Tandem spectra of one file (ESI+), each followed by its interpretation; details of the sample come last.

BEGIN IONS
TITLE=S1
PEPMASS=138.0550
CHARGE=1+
50.018 18
51.023 25 C4H3+ (loss of C3H5NO2)
52.031 36
52.949 10
53.040 37 C4H5+ (loss of C3H3NO2)
55.934 25
59.957 6
60.987 65
61.009 12
64.018 12 C4H2N+ (loss of C3H6O2)
65.039 93 C5H5+ (loss of C2H3NO2)
66.035 34 C4H4N+ (loss of C3H4O2)
66.051 22
68.055 10
77.024 4
78.034 89 C5H4N+ (loss of C2H4O2)
78.961 7
79.042 100
81.939 38
83.046 1
92.027 2
92.052 73
93.060 33
94.066 47 C6H8N+ (loss of CO2)
105.966 8
END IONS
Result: Ion formula C7H8NO2+; adduct and structure open. Likely class: Pyridines and derivatives. Retention time: 1.9 min.

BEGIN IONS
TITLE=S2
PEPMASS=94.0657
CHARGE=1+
50.015 14
51.023 39 C4H3+ (loss of C2H5N)
52.031 100
53.039 18 C4H5+ (loss of C2H3N)
54.043 2
62.990 2
64.017 2
66.047 3
67.052 2
78.034 14 C5H4N+ (loss of CH4)
79.043 27
80.048 10
94.068 2
END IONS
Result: Ion formula C6H8N+; adduct and structure open. Possibly formed in the source. Retention time: 0.3 min.

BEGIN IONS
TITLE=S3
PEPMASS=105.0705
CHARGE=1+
50.015 26
51.024 100 C4H3+ (loss of C4H6)
52.026 8
63.024 3
66.044 1
74.022 1
75.024 3
77.039 29 C6H5+ (loss of C2H4)
78.045 4
79.056 4
80.057 2
END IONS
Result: Ion formula C8H9+; adduct and structure open. Retention time: 0.6 min.

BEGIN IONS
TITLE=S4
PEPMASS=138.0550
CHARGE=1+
52.031 51
52.083 12
52.947 16
53.039 31 C4H5+ (loss of C3H3NO2)
53.974 5
54.042 11
55.934 42
56.048 27 C3H6N+ (loss of C4H2O2)
59.956 6
60.949 9
60.987 37
62.979 10
63.022 7 C5H3+ (loss of C2H5NO2)
65.038 100 C5H5+ (loss of C2H3NO2)
66.033 32 C4H4N+ (loss of C3H4O2)
67.028 16
67.041 7
76.019 15
78.033 31 C5H4N+ (loss of C2H4O2)
79.042 68
80.045 19
81.941 12
88.021 11
92.051 42 C6H6N+ (loss of CH2O2)
93.056 13
94.067 43
95.066 22
115.050 18
END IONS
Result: Ion formula C7H8NO2+; adduct and structure open. Likely class: Pyridines and derivatives. Retention time: 1.8 min.

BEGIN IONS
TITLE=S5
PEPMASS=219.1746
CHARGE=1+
65.039 17 C5H5+
67.052 13
79.054 100 C6H7+
80.052 15
81.033 25 C5H5O+
81.073 18
91.054 72 C7H7+
101.061 14
103.052 16
105.069 38 C8H9+
107.085 11 C8H11+
117.072 17
119.085 22 C9H11+
127.964 13
131.072 22
131.084 23
133.101 9 C10H13+ (loss of C5H10O)
134.107 21
142.069 9
144.091 8
145.100 24 C11H13+ (loss of C4H10O)
147.075 13
159.078 6
159.118 10
162.131 9
173.091 9
187.113 11
188.116 14
END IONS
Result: Ion formula C15H23O+; adduct and structure open. Retention time: 2.2 min.

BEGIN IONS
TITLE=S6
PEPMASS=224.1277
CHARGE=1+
53.041 11
55.016 22
55.055 13 C4H7+
66.049 21
67.053 28 C5H7+
69.034 58 C4H5O+
77.040 21
79.055 20 C6H7+
80.048 18 C5H6N+
82.064 21 C5H8N+
91.054 12 C7H7+
94.064 44 C6H8N+
95.086 41 C7H11+
96.083 16
105.071 79 C8H9+
106.067 34
107.072 34
108.055 27
108.080 68 C7H10N+
121.087 31 C5H13O3+
122.098 56 C8H12N+
123.083 23
123.097 22
135.105 14
136.111 32 C9H14N+ (loss of C3H4O3)
148.076 100 C9H10NO+ (loss of C3H8O2)
155.084 17
164.105 14
END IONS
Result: Ion formula C12H18NO3+; adduct and structure open. Retention time: 2.2 min.

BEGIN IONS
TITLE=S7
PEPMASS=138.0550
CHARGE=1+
50.017 15
52.031 40
53.034 16
53.041 15
54.033 10
55.054 7 C4H7+ (loss of C3HNO2)
55.935 52
60.987 30
62.982 13
65.038 56 C5H5+ (loss of C2H3NO2)
66.033 87 C4H4N+ (loss of C3H4O2)
66.048 23
67.041 16
77.036 10
78.032 100 C5H4N+ (loss of C2H4O2)
92.049 77 C6H6N+ (loss of CH2O2)
93.027 12
93.056 38
94.066 16 C6H8N+ (loss of CO2)
94.092 5
105.968 17
108.047 7
120.081 26
END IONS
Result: Ion formula C7H8NO2+; adduct and structure open. Likely class: Pyridines and derivatives. Retention time: 2.3 min.

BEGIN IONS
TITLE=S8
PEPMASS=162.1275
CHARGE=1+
51.939 11
55.934 12
58.065 23 C3H8N+
66.041 12
70.065 14 C4H8N+ (loss of C7H8)
77.040 47 C6H5+ (loss of C5H11N)
78.046 57
84.958 17
91.054 100 C7H7+ (loss of C4H9N)
92.056 22
93.057 8
96.041 16
96.074 8
103.056 29
104.065 38
105.056 10
105.069 13
116.050 8
117.055 27
118.067 11
130.070 12
131.073 19
132.079 38 C9H10N+ (loss of C2H6)
134.062 9
144.079 19
146.102 22
147.103 12
149.012 12
END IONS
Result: Likely formula C11H15N ([M+H]+, ion C11H16N+). Retention time: 0.8 min.

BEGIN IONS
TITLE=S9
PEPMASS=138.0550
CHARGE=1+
51.023 87 C4H3+ (loss of C3H5NO2)
52.031 21
52.947 5
53.039 54 C4H5+ (loss of C3H3NO2)
53.949 21
54.043 8
55.933 26
56.025 3
56.060 13
58.063 11
58.959 9
60.948 16
60.987 22
62.981 15
65.038 100 C5H5+ (loss of C2H3NO2)
66.033 18 C4H4N+ (loss of C3H4O2)
66.048 14
68.049 22 C4H6N+ (loss of C3H2O2)
72.935 8
77.039 26 C6H5+ (loss of CH3NO2)
78.033 75 C5H4N+ (loss of C2H4O2)
79.041 79
80.048 13 C5H6N+ (loss of C2H2O2)
92.050 18 C6H6N+ (loss of CH2O2)
93.056 23
94.065 27 C6H8N+ (loss of CO2)
102.044 5
115.055 7
END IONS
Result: Ion formula C7H8NO2+; adduct and structure open. Likely class: Pyridines and derivatives. Retention time: 1.9 min.

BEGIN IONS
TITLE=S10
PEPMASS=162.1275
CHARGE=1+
55.056 5
56.047 10
56.966 5
58.065 10 C3H8N+
64.017 8 C4H2N+ (loss of C7H14)
65.039 6 C5H5+ (loss of C6H11N)
70.063 8
72.934 6
78.044 18
84.959 12
85.972 6
91.054 100 C7H7+ (loss of C4H9N)
92.057 27
95.064 5
103.053 18 C8H7+ (loss of C3H9N)
104.061 25
105.069 21 C8H9+ (loss of C3H7N)
117.060 7
118.063 6
118.077 7
127.053 10
130.067 8
131.074 18
132.078 12
133.082 6
144.080 10
145.080 8
146.096 18 C10H12N+ (loss of CH4)
END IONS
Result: Ion formula C11H16N+; adduct and structure open. Retention time: 0.8 min.

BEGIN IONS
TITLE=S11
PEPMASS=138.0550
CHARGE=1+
51.023 26 C4H3+ (loss of C3H5NO2)
52.030 38
53.038 37 C4H5+ (loss of C3H3NO2)
55.015 9
56.963 2
58.065 6
60.985 14
65.037 100 C5H5+ (loss of C2H3NO2)
66.032 21 C4H4N+ (loss of C3H4O2)
66.045 16
67.038 3
67.053 5 C5H7+ (loss of C2HNO2)
68.049 11 C4H6N+ (loss of C3H2O2)
69.045 7
77.038 2
78.032 55
79.043 20
80.049 16 C5H6N+ (loss of C2H2O2)
80.969 5
81.939 19
87.027 5
89.042 3
92.049 20 C6H6N+ (loss of CH2O2)
93.053 9
94.066 54 C6H8N+ (loss of CO2)
95.065 4
END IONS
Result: Ion formula C7H8NO2+; adduct and structure open. Likely class: Pyridines and derivatives. Retention time: 2.3 min.

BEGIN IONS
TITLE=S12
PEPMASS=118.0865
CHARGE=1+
50.013 1
51.023 4
52.018 10 C3H2N+ (loss of C2H10O2)
53.037 5
58.066 100 C3H8N+ (loss of C2H4O2)
59.072 13
60.986 3
61.011 2
62.013 3
62.980 2
63.026 3
65.037 7 C5H5+ (loss of 2 H2O + NH3)
67.030 9
72.939 13
76.933 1
77.012 3
77.039 7
77.064 2
78.045 4
85.967 1
89.946 2
90.903 2
91.057 1
94.041 3
100.936 4
103.050 2
END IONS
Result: Ion formula C5H12NO2+; adduct and structure open. Retention time: 1.3 min.

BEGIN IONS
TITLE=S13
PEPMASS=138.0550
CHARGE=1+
51.025 25
51.939 2
52.031 51
52.985 6
53.040 14 C4H5+ (loss of C3H3NO2)
55.935 15
57.936 8
60.986 20
61.950 20
65.038 88 C5H5+ (loss of C2H3NO2)
66.036 26
67.057 31
70.980 26
78.035 100 C5H4N+ (loss of C2H4O2)
79.006 26
79.038 63
92.048 13 C6H6N+ (loss of CH2O2)
93.059 32
94.064 82 C6H8N+ (loss of CO2)
94.989 6
96.081 16
105.021 12
115.053 6
118.918 6
END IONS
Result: Ion formula C7H8NO2+; adduct and structure open. Likely class: Pyridines and derivatives. Retention time: 2.3 min.

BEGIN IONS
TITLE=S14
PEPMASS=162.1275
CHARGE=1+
56.051 20 C3H6N+
58.064 11 C3H8N+
59.071 7
70.063 28
72.940 7
77.038 20 C6H5+ (loss of C5H11N)
78.046 81
79.052 9
80.048 7
80.974 12
85.972 10
91.054 100 C7H7+ (loss of C4H9N)
92.056 24
93.057 9
102.087 7
103.054 35 C8H7+ (loss of C3H9N)
104.062 52
105.069 43 C8H9+ (loss of C3H7N)
106.069 19
117.067 16
118.063 9
130.062 23
131.069 26
132.080 14 C9H10N+ (loss of C2H6)
144.081 39
145.080 7
146.095 68
147.103 22
END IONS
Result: Ion formula C11H16N+; adduct and structure open. Retention time: 0.8 min.

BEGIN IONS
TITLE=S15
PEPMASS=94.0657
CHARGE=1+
50.015 20
50.971 2
51.023 61 C4H3+ (loss of C2H5N)
52.031 100
53.039 26 C4H5+ (loss of C2H3N)
54.034 7
62.989 3
65.039 7 C5H5+ (loss of CH3N)
66.045 2
67.028 6
67.052 7
71.010 1
78.033 19 C5H4N+ (loss of CH4)
79.043 41
80.049 13
END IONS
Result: Ion formula C6H8N+; adduct and structure open. Possibly formed in the source. Retention time: 0.3 min.

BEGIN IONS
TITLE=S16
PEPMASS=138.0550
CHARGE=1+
50.015 6
51.023 21 C4H3+ (loss of C3H5NO2)
52.030 17
53.039 100 C4H5+ (loss of C3H3NO2)
55.034 4
55.933 19
60.986 87
61.010 4
62.981 13
63.023 11 C5H3+ (loss of C2H5NO2)
65.039 23 C5H5+ (loss of C2H3NO2)
66.011 7
66.036 8
66.045 11
67.045 10
70.066 8
77.950 7
78.036 44
78.997 6
79.041 17
81.937 10
82.977 7
87.956 8
91.051 6
92.048 9 C6H6N+ (loss of CH2O2)
93.058 6
94.065 32 C6H8N+ (loss of CO2)
109.081 6
END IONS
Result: Ion formula C7H8NO2+; adduct and structure open. Likely class: Pyridines and derivatives. Retention time: 1.5 min.

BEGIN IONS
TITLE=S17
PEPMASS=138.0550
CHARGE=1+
51.013 9
51.024 17 C4H3+ (loss of C3H5NO2)
52.033 47
53.004 12
53.039 72 C4H5+ (loss of C3H3NO2)
55.016 8 C3H3O+ (loss of C4H5NO)
55.052 8
55.936 31
60.951 7
60.987 54
61.012 12
62.017 21
65.039 100 C5H5+ (loss of C2H3NO2)
66.034 23 C4H4N+ (loss of C3H4O2)
66.046 58
75.957 18
77.027 14
78.034 65 C5H4N+ (loss of C2H4O2)
79.040 39
80.049 24 C5H6N+ (loss of C2H2O2)
82.054 23
92.050 67 C6H6N+ (loss of CH2O2)
93.056 10
94.066 47 C6H8N+ (loss of CO2)
95.063 11
106.943 10
115.053 7
121.954 7
END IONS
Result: Ion formula C7H8NO2+; adduct and structure open. Likely class: Pyridines and derivatives. Retention time: 1.8 min.

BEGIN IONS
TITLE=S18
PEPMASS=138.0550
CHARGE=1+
51.023 19 C4H3+ (loss of C3H5NO2)
52.030 30
54.033 47 C3H4N+ (loss of C4H4O2)
55.054 16 C4H7+ (loss of C3HNO2)
55.934 22
56.034 8
56.934 13
59.952 9
60.986 95
61.951 6
62.982 31
65.040 49
66.044 6
66.947 14
67.017 9 C4H3O+ (loss of C3H5NO)
67.041 27
68.052 8
76.961 12
77.026 1
78.032 100 C5H4N+ (loss of C2H4O2)
79.042 54
80.053 18
92.050 10 C6H6N+ (loss of CH2O2)
93.054 15
94.062 1
110.058 21
111.067 8
114.032 5
END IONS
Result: Ion formula C7H8NO2+; adduct and structure open. Likely class: Pyridines and derivatives. Retention time: 1.4 min.

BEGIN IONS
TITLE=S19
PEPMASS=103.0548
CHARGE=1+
50.015 10
51.022 100 C4H3+ (loss of C4H4)
52.026 6
65.039 1
74.014 2
77.038 25 C6H5+ (loss of C2H2)
78.040 1
END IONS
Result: Ion formula C8H7+; adduct and structure open. Retention time: 0.6 min.

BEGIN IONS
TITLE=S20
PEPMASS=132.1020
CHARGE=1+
51.023 10 C4H3+ (loss of C2H11NO2)
53.938 5
54.036 2
54.937 3
55.935 18
56.051 4
56.942 7
58.066 100 C3H8N+ (loss of C3H6O2)
58.931 5
59.063 3
59.073 3
60.077 2
62.014 5
63.024 7 C5H3+ (loss of CH11NO2)
64.031 7
67.040 1
72.935 14
73.029 2
77.039 21
78.045 5
89.039 17
90.046 8
102.948 2
106.065 5
130.066 3
END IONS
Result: Ion formula C6H14NO2+; adduct and structure open. Retention time: 1.2 min.

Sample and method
Source given for the study: Marine sponges, algae and tunicates
Study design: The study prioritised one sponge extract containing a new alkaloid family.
Sample metadata: material: marine sponge n-BuOH extract; extract: n-BuOH partition of EtOH extract; method: UPLC-QTOF MS/MS, Agilent 6545
Title: Marine Specimens Lab
MassIVE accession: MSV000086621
